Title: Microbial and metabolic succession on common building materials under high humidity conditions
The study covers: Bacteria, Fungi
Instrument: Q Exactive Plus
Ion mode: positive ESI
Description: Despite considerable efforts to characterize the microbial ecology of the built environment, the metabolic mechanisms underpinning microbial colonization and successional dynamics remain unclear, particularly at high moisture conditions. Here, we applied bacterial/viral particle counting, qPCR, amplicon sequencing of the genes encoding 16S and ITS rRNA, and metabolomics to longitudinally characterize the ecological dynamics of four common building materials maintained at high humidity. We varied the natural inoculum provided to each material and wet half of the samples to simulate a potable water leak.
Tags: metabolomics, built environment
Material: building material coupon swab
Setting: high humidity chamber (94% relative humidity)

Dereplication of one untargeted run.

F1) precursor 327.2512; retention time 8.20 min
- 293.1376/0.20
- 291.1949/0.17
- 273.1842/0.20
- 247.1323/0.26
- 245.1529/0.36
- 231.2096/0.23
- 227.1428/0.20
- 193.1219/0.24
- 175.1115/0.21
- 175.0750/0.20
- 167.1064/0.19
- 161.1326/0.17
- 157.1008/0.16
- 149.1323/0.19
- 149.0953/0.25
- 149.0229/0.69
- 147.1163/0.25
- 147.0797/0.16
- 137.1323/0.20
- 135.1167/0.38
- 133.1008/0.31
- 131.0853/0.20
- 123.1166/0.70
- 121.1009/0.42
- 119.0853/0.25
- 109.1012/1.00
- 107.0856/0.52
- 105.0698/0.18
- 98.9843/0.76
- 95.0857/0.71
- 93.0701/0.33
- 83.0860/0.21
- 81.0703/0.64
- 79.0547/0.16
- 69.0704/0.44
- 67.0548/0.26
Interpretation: Ion C19H35O4+, likely [M+H]+ of C19H34O4; structure open. Estimated probability 0.93.

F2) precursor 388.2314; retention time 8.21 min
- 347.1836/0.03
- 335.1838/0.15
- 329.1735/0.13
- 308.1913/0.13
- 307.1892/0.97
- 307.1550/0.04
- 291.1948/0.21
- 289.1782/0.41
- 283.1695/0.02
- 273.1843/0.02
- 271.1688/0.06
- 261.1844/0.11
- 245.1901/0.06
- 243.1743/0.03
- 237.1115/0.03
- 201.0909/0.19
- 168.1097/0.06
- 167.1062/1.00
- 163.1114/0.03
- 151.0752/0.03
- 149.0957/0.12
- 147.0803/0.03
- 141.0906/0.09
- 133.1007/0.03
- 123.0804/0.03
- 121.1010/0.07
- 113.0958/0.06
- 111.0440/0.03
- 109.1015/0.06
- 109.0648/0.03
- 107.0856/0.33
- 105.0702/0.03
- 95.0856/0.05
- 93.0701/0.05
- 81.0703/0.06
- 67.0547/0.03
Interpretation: Ion C19H34NO7+, likely [M+NH4]+ of C19H30O7; structure open. Estimated probability 0.91.

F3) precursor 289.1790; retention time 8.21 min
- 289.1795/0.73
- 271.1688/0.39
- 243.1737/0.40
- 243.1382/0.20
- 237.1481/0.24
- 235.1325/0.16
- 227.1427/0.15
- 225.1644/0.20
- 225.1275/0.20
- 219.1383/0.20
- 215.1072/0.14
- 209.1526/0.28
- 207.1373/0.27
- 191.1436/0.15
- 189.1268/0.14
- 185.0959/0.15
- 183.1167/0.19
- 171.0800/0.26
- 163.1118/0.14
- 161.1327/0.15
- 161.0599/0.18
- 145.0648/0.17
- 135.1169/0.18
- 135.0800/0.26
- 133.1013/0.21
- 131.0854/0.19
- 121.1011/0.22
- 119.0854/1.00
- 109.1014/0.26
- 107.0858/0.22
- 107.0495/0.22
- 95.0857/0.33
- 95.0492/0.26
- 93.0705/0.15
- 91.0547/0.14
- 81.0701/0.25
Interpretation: Ion formula C18H25O3+; adduct and structure open. Estimated probability 0.99.

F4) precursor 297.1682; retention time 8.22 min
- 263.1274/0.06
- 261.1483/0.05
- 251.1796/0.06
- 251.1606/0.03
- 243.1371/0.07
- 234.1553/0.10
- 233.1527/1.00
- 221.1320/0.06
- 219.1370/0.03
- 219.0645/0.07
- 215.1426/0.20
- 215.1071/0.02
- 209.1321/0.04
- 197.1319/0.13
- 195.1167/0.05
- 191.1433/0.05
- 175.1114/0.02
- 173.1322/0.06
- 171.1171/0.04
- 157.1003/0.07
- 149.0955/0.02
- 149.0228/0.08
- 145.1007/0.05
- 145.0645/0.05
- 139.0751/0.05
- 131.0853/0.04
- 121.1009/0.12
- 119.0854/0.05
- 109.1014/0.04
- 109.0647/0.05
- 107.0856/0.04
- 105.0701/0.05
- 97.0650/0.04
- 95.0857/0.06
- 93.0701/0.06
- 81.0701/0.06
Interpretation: Ion C16H25O5+, likely [M+H]+ of C16H24O5; structure open. Estimated probability 0.91.

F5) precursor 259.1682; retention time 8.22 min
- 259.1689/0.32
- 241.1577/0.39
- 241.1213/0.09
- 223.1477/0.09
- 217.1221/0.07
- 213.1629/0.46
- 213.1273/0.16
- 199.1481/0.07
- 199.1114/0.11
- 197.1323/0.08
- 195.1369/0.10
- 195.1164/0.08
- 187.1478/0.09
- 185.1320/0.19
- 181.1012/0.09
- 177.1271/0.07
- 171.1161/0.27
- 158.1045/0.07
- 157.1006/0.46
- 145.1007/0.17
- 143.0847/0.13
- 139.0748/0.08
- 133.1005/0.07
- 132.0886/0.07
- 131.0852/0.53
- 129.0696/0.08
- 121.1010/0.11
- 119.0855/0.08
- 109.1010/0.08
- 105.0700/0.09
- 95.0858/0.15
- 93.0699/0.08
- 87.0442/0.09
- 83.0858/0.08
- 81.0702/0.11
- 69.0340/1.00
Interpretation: Fragment formulas: 241.1577 C17H21O+, 213.1629 C16H21+, 171.1161 C13H15+, 157.1006 C12H13+, 131.0852 C10H11+, 69.0340 C4H5O+. Ion formula C17H23O2+; adduct and structure open. Estimated probability 1.00.

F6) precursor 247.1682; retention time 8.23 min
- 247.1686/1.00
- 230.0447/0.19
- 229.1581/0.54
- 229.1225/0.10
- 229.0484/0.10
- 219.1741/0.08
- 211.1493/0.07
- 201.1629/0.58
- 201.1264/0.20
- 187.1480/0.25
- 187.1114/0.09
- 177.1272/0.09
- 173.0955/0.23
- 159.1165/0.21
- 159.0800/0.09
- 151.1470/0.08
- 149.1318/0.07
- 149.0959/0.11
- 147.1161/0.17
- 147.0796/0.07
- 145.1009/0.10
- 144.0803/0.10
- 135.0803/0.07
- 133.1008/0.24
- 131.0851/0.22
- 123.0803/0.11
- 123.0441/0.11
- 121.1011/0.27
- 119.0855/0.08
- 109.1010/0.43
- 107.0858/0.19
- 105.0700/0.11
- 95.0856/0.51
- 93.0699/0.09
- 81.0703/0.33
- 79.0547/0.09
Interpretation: Ion formula C16H23O2+; adduct and structure open. Estimated probability 1.00.

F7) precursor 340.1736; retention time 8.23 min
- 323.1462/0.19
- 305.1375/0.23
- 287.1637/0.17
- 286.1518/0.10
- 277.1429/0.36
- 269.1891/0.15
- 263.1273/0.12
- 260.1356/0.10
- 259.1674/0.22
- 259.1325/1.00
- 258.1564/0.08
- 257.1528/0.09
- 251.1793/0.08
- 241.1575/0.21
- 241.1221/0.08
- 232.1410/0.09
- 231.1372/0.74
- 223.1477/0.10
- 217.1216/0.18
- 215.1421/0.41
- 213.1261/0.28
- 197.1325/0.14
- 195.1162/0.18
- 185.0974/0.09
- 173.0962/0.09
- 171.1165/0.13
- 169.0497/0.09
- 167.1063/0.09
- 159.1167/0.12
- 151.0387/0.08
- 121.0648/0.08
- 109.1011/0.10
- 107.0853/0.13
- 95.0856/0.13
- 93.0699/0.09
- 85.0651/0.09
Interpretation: Assigned ions: 259.1325 C16H19O3+, 231.1372 C15H19O2+. Ion C17H26NO6+, likely [M+NH4]+ of C17H22O6; structure open. Estimated probability 0.93.

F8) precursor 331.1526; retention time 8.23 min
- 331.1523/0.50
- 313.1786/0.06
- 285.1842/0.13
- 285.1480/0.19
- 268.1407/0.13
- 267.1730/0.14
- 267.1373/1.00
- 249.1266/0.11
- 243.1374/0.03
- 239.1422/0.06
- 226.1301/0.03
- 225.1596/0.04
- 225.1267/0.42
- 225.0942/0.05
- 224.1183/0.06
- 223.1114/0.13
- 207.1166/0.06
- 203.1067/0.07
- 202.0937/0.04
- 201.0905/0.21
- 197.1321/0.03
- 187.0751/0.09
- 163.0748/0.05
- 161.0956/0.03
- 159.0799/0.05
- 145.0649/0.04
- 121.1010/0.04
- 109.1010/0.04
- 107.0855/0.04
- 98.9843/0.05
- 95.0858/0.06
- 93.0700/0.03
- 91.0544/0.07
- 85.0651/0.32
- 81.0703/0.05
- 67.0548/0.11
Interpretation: Main product ions: 285.1480 C18H21O3+, 267.1373 C18H19O2+, 225.1267 C16H17O+, 223.1114 C16H15O+, 201.0905 C13H13O2+, 85.0651 C5H9O+. Ion formula C19H23O5+; adduct and structure open. Estimated probability 1.00.

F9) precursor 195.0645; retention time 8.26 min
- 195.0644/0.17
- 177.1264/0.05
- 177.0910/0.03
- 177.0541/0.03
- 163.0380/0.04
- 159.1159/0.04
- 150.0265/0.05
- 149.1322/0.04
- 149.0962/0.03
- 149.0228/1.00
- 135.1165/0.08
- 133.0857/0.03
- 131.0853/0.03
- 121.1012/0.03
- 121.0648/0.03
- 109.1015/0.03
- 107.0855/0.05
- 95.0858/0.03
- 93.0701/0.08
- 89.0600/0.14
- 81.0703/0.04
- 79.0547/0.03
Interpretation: Main product ions: 149.0228 C8H5O3+, 107.0855 C8H11+, 93.0701 C7H9+, 81.0703 C6H9+. Ion formula C10H11O4+; adduct and structure open. Estimated probability 0.99.

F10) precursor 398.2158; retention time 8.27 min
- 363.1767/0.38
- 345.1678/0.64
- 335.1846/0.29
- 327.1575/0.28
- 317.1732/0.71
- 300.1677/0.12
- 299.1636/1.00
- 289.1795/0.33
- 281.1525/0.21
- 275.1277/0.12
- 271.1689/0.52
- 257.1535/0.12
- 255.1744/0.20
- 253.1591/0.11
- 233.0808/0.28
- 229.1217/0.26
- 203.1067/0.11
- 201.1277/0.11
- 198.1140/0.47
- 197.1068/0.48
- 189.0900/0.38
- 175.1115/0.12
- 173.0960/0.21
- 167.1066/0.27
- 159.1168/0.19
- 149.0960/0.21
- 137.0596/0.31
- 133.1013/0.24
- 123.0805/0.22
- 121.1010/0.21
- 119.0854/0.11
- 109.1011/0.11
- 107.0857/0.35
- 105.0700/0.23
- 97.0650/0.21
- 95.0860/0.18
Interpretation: Ion C20H32NO7+, likely [M+NH4]+ of C20H28O7; structure open. Estimated probability 0.96.

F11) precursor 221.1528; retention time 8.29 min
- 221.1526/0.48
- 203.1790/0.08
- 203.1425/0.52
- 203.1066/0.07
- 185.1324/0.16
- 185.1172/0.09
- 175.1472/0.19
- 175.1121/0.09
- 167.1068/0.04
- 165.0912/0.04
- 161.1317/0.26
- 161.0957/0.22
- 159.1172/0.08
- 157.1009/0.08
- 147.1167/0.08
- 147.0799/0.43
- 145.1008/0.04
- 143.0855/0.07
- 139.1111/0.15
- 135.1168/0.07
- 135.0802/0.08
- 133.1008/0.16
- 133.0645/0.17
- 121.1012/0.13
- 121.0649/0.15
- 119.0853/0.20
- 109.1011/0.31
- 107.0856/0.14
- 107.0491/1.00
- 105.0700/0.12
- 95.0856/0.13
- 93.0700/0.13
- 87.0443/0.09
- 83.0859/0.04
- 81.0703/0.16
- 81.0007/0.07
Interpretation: Fragments: 203.1425 C14H19O+, 161.1317 C12H17+, 161.0957 C11H13O+, 147.0799 C10H11O+, 109.1011 C8H13+, 107.0491 C7H7O+. Ion formula C14H21O2+; adduct and structure open. Estimated probability 1.00.

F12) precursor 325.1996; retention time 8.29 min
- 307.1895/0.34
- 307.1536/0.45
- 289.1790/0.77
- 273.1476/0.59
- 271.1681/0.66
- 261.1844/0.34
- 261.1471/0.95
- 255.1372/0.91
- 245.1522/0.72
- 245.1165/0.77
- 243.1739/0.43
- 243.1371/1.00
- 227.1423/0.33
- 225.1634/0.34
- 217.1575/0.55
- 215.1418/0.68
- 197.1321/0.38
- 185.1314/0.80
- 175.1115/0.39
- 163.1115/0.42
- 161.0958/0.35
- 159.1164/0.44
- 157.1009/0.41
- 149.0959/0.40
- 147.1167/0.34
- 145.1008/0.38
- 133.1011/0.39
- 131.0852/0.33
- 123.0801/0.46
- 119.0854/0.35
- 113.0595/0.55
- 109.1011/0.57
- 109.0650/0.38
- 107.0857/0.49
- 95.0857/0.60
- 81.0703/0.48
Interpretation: Ion formula C18H29O5+; adduct and structure open. Estimated probability 0.95.
